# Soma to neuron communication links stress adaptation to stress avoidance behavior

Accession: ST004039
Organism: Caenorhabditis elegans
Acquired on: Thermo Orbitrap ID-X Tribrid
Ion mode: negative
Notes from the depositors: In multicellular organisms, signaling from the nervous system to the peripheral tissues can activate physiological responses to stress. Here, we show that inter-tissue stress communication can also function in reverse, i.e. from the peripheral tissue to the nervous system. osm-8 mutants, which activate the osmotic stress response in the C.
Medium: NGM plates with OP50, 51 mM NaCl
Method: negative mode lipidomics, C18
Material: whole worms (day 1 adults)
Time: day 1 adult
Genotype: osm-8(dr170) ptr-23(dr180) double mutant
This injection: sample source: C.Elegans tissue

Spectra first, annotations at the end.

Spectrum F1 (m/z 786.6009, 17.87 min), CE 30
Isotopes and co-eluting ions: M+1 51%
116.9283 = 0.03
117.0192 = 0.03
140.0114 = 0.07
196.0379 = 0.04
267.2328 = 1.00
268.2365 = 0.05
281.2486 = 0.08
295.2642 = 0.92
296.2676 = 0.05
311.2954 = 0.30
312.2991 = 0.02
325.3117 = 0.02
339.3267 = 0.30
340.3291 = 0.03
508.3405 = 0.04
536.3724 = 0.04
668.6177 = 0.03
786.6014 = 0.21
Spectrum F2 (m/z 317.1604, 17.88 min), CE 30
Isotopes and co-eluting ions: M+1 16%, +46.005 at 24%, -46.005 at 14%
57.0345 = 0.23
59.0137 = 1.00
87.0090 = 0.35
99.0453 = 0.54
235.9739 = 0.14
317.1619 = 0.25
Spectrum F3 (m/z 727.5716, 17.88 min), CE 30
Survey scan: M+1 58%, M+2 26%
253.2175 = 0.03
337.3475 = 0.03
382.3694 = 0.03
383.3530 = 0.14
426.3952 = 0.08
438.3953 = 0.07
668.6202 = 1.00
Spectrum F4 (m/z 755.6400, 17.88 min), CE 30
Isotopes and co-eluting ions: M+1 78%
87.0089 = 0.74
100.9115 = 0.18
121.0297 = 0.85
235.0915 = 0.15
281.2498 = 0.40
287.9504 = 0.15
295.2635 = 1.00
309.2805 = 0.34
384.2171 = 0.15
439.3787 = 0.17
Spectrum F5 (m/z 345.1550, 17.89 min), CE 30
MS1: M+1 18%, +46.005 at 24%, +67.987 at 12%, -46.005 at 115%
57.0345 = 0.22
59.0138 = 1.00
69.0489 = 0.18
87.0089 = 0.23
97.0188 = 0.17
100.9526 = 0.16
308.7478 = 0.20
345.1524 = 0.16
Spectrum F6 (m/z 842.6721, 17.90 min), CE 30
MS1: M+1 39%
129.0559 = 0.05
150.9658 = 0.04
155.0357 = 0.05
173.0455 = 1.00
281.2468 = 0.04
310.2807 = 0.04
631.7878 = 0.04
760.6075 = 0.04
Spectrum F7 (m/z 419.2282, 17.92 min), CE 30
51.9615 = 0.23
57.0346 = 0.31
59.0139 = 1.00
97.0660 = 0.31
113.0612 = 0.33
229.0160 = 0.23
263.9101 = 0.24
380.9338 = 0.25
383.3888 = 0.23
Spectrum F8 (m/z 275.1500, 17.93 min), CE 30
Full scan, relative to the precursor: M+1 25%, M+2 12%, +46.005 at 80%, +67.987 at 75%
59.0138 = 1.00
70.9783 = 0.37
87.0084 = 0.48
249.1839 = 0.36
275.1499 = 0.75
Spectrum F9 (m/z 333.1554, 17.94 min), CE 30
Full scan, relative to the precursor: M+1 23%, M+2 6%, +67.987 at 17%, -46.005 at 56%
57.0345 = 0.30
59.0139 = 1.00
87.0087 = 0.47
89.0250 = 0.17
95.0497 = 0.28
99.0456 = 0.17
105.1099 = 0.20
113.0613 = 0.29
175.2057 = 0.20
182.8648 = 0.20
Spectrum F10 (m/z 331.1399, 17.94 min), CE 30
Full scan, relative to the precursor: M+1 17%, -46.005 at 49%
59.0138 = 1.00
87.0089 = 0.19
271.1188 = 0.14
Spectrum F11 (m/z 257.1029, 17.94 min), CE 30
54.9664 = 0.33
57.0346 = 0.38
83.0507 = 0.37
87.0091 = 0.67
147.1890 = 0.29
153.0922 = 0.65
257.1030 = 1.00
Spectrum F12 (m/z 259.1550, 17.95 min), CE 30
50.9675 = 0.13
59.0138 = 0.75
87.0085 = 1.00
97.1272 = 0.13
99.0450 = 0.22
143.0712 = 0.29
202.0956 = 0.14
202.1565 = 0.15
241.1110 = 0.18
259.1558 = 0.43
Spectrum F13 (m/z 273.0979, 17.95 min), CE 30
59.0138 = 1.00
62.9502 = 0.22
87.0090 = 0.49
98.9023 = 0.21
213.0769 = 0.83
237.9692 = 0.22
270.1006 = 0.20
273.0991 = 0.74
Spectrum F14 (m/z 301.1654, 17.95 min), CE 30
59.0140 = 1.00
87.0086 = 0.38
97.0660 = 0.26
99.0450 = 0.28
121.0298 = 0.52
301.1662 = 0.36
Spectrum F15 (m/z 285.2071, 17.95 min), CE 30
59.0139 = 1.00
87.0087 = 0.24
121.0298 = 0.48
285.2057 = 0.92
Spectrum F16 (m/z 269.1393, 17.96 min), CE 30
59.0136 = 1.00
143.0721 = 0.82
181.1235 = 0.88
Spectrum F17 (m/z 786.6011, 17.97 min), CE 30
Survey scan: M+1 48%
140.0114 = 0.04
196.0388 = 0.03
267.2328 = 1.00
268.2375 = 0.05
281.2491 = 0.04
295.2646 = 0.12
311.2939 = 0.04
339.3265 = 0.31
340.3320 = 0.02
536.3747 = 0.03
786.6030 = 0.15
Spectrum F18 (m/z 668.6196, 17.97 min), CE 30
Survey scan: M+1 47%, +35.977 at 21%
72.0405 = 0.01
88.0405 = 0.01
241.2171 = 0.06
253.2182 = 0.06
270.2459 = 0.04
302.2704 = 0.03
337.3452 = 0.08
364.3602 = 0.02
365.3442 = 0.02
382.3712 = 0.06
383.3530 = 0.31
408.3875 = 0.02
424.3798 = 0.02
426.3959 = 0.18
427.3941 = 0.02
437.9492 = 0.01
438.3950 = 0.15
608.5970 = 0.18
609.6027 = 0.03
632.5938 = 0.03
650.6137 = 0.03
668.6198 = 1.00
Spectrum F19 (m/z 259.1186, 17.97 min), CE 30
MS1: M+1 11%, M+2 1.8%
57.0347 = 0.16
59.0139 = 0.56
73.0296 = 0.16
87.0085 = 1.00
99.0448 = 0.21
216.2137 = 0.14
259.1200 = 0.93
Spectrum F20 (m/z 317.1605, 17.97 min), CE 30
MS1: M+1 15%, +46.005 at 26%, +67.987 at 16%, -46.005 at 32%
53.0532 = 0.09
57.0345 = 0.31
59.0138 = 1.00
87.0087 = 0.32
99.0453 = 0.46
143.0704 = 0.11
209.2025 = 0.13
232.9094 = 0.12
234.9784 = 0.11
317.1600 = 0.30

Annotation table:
F1 (786.6009): PE 39:1, C44H86NO8P, [M-H]-; phosphatidylethanolamine by its class-specific fragments.
Annotated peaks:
- 786.6014 C44H85NO8P- (precursor)
- 339.3267 C22H43O2-
- 311.2954 C20H39O2-
- 295.2642 C19H35O2-
- 281.2486 C18H33O2-
- 267.2328 C17H31O2-
- 196.0379 C5H11NO5P-
- 140.0114 C2H7NO4P-
F2 (317.1604): Best ion formula, uncertain: C15H25O7-. Estimated probability 0.84.
Annotated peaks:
- 317.1619 C15H25O7- (precursor)
- 99.0453 C5H7O2-
- 87.0090 C3H3O3-
- 59.0137 C2H3O2-
- 57.0345 C3H5O-
F3 (727.5716): Not annotated.
F4 (755.6400): Unassigned.
F5 (345.1550): The ion is C16H25O8-. Estimated probability 0.97.
Annotated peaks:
- 345.1524 C16H25O8- (precursor)
- 87.0089 C3H3O3-
- 59.0138 C2H3O2-
- 57.0345 C3H5O-
F6 (842.6721): Unassigned.
F7 (419.2282): The ion is C20H35O9-. Estimated probability 0.94.
Annotated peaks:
- 113.0612 C6H9O2-
- 97.0660 C6H9O-
- 59.0139 C2H3O2-
- 57.0346 C3H5O-
F8 (275.1500): The ion is C13H23O6-.
Annotated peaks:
- 275.1499 C13H23O6- (precursor)
- 87.0084 C3H3O3-
- 59.0138 C2H3O2-
F9 (333.1554): The ion is C15H25O8-.
Annotated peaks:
- 113.0613 C6H9O2-
- 99.0456 C5H7O2-
- 95.0497 C6H7O-
- 89.0250 C3H5O3-
- 87.0087 C3H3O3-
- 59.0139 C2H3O2-
- 57.0345 C3H5O-
F10 (331.1399): The ion is C15H23O8-. Estimated probability 0.99.
Annotated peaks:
- 271.1188 C13H19O6- (loss of C2H4O2)
- 87.0089 C3H3O3-
- 59.0138 C2H3O2-
F11 (257.1029): The ion is C12H17O6-.
Annotated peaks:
- 257.1030 C12H17O6- (precursor)
- 153.0922 C9H13O2-
- 87.0091 C3H3O3-
- 83.0507 C5H7O-
- 57.0346 C3H5O-
F12 (259.1550): The ion is C13H23O5-.
Annotated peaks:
- 259.1558 C13H23O5- (precursor)
- 143.0712 C7H11O3-
- 99.0450 C5H7O2-
- 87.0085 C3H3O3-
- 59.0138 C2H3O2-
F13 (273.0979): The ion is C12H17O7-. Estimated probability 0.99.
Annotated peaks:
- 273.0991 C12H17O7- (precursor)
- 213.0769 C10H13O5- (loss of C2H4O2)
- 87.0090 C3H3O3-
- 59.0138 C2H3O2-
F14 (301.1654): The ion is C15H25O6-.
Annotated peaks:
- 301.1662 C15H25O6- (precursor)
- 121.0298 C7H5O2-
- 99.0450 C5H7O2-
- 97.0660 C6H9O-
- 87.0086 C3H3O3-
- 59.0140 C2H3O2-
F15 (285.2071): The ion is C16H29O4-. Estimated probability 1.00.
Annotated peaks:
- 285.2057 C16H29O4- (precursor)
- 121.0298 C7H5O2-
- 87.0087 C3H3O3-
- 59.0139 C2H3O2-
F16 (269.1393): The ion is C14H21O5-. Estimated probability 0.98.
Annotated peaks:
- 181.1235 C11H17O2- (loss of C3H4O3)
- 143.0721 C7H11O3-
- 59.0136 C2H3O2-
F17 (786.6011): [M-H]- of PE 17:1_22:0, C44H86NO8P (rule-based lipid annotation).
Annotated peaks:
- 786.6030 C44H85NO8P- (precursor)
- 339.3265 C22H43O2-
- 295.2646 C19H35O2-
- 267.2328 C17H31O2-
- 140.0114 C2H7NO4P-
F18 (668.6196): The ion is C41H82NO5-. Estimated probability 1.00.
Annotated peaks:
- 668.6198 C41H82NO5- (precursor)
- 608.5970 C39H78NO3- (loss of C2H4O2)
- 438.3950 C27H52NO3-
- 426.3959 C26H52NO3-
- 424.3798 C26H50NO3-
- 383.3530 C24H47O3-
- 302.2704 C17H36NO3-
- 253.2182 C16H29O2-
- 241.2171 C15H29O2-
- 88.0405 C3H6NO2-
F19 (259.1186): The ion is C12H19O6-. Estimated probability 1.00.
Annotated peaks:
- 259.1200 C12H19O6- (precursor)
- 99.0448 C5H7O2-
- 87.0085 C3H3O3-
- 73.0296 C3H5O2-
- 59.0139 C2H3O2-
- 57.0347 C3H5O-
F20 (317.1605): The ion is C15H25O7-. Estimated probability 0.92.
Annotated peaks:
- 317.1600 C15H25O7- (precursor)
- 143.0704 C7H11O3-
- 99.0453 C5H7O2-
- 87.0087 C3H3O3-
- 59.0138 C2H3O2-
- 57.0345 C3H5O-
